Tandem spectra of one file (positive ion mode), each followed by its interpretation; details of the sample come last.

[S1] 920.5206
543.3680 / 10000 <C33H51O6+>; 335.2581 / 6318 <C21H35O3+>; 67.0550 / 5342 <C5H7+>;
81.0706 / 4810 <C6H9+>; 283.1539 / 4670 <C15H23O5+>; 93.0704 / 4619 <C7H9+>;
79.0549 / 4041 <C6H7+>; 95.0861 / 3669 <C7H11+>; 561.3779 / 3210 <C33H53O7+>;
91.0548 / 2839 <C7H7+>; 107.0859 / 2800 <C8H11+>; 105.0703 / 2290 <C8H9+>;
121.1014 / 2271 <C9H13+>; 525.3583 / 2150; 301.1648 / 2070 <C15H25O6+>;
109.1016 / 2050 <C8H13+>; 209.1173 / 1930 <C12H17O3+>; 85.0290 / 1920 <C4H5O2+>;
135.1168 / 1910 <C10H15+>; 145.1011 / 1870 <C11H13+>; 69.0705 / 1700 <C5H9+>;
119.0859 / 1610 <C9H11+>
ID: C45H78NO18+; most likely C45H74O18 as [M+NH4]+. No structure assigned. Estimated probability 0.95. Collision energy 27.5.

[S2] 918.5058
541.3528 / 10000 <C33H49O6+>; 259.2059 / 5591 <C18H27O+>; 105.0703 / 5459 <C8H9+>;
91.0548 / 4651 <C7H7+>; 93.0704 / 4600 <C7H9+>; 283.1540 / 4551 <C15H23O5+>;
119.0858 / 4500 <C9H11+>; 79.0549 / 4260 <C6H7+>; 81.0706 / 4170 <C6H9+>;
333.2424 / 3540 <C21H33O3+>; 133.1013 / 3101 <C10H13+>; 67.0550 / 3000 <C5H7+>;
147.1168 / 2949 <C11H15+>; 559.3623 / 2830 <C33H51O7+>; 145.1012 / 2700 <C11H13+>;
95.0861 / 2571 <C7H11+>; 107.0859 / 2549 <C8H11+>; 117.0701 / 2010 <C9H9+>;
121.1016 / 2010 <C9H13+>; 163.1118 / 1910 <C11H15O+>; 135.1169 / 1750 <C10H15+>;
131.0855 / 1720 <C10H11+>
ID: C45H76NO18+; most likely C45H72O18 as [M+NH4]+. No structure assigned. Estimated probability 0.94. Collision energy 27.5.

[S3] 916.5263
539.3734 / 10000 <C34H51O5+>; 91.0548 / 6528 <C7H7+>; 105.0703 / 6470 <C8H9+>;
79.0549 / 6382 <C6H7+>; 259.2057 / 6060 <C18H27O+>; 93.0705 / 5981 <C7H9+>;
281.1748 / 5659 <C16H25O4+>; 81.0706 / 5449 <C6H9+>; 67.0551 / 4260 <C5H7+>;
147.1169 / 4099 <C11H15+>; 119.0859 / 3840 <C9H11+>; 333.2423 / 3721 <C21H33O3+>;
557.3863 / 3081 <C34H53O6+>; 133.1012 / 3049 <C10H13+>; 95.0860 / 2571 <C7H11+>;
241.1949 / 2460 <C18H25+>; 171.1173 / 2410 <C13H15+>; 161.1328 / 2280 <C12H17+>;
145.1015 / 2220 <C11H13+>; 129.0701 / 2200 <C10H9+>; 107.0859 / 2030 <C8H11+>;
279.1585 / 2000
ID: C46H78NO17+; most likely C46H74O17 as [M+NH4]+. No structure assigned. Estimated probability 0.92. Collision energy 27.5.

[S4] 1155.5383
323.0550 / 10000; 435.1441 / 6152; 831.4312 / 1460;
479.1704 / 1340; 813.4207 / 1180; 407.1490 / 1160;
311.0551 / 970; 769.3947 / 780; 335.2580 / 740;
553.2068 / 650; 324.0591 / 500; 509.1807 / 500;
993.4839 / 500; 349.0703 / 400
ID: Unassigned. Collision energy 27.5.

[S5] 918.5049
335.2580 / 10000 <C21H35O3+>; 299.1488 / 9512 <C15H23O6+>; 559.3630 / 7041 <C33H51O7+>;
81.0705 / 4561 <C6H9+>; 67.0550 / 3889 <C5H7+>; 93.0704 / 3621 <C7H9+>;
133.1013 / 3579 <C10H13+>; 95.0860 / 3250 <C7H11+>; 79.0549 / 2781 <C6H7+>;
91.0548 / 2629 <C7H7+>; 107.0859 / 2209 <C8H11+>; 105.0703 / 2050 <C8H9+>;
261.2214 / 2050 <C18H29O+>; 109.1015 / 1770 <C8H13+>; 541.3523 / 1530 <C33H49O6+>;
121.1014 / 1470 <C9H13+>; 85.0290 / 1460 <C4H5O2+>; 161.0962 / 1450 <C11H13O+>;
83.0862 / 1320 <C6H11+>; 119.0857 / 1281 <C9H11+>; 99.0081 / 1170 <C4H3O3+>;
135.1170 / 1160 <C10H15+>
ID: C45H76NO18+; most likely C45H72O18 as [M+NH4]+. No structure assigned. Estimated probability 0.90. Collision energy 27.5.

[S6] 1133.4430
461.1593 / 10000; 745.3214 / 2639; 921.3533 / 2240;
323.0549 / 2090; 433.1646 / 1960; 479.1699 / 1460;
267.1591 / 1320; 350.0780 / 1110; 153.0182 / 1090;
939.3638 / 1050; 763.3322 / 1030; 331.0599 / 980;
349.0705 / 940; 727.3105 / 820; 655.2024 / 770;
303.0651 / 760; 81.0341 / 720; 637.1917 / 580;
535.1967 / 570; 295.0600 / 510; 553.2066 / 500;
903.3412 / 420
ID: Unknown. Collision energy 27.5.

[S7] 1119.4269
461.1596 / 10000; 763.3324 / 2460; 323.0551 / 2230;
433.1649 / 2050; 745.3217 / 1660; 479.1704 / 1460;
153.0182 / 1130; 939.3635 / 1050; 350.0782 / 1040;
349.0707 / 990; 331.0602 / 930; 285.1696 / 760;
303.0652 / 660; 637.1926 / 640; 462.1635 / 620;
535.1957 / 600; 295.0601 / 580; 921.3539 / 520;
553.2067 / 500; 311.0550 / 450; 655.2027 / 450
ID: No annotation. Collision energy 27.5.

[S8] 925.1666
287.0548 / 10000 <C15H11O6+>; 463.0869 / 2220 <C21H19O12+>
ID: The ion is C42H37O24+. Likely class: Flavonoids. Estimated probability 0.98. Collision energy 27.5.
Candidates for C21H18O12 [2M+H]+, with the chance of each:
  Luteolin 7-glucuronide, O=C(O)C1OC(Oc2cc(O)c3c(=O)cc(-c4ccc(O)c(O)c4)oc3c2)C(O)C(O)C1O: 0.30
  Scutellarein-7-glucuronide, O=C(O)C1OC(Oc2cc3oc(-c4ccc(O)cc4)cc(=O)c3c(O)c2O)C(O)C(O)C1O: 0.06
  something else: 0.64

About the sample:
Source given for the study: Causonis japonica
Mass spectrometer: Q Exactive
Title: Reference metabolome of Causonis japonica, several tissues, redundant spectra removed
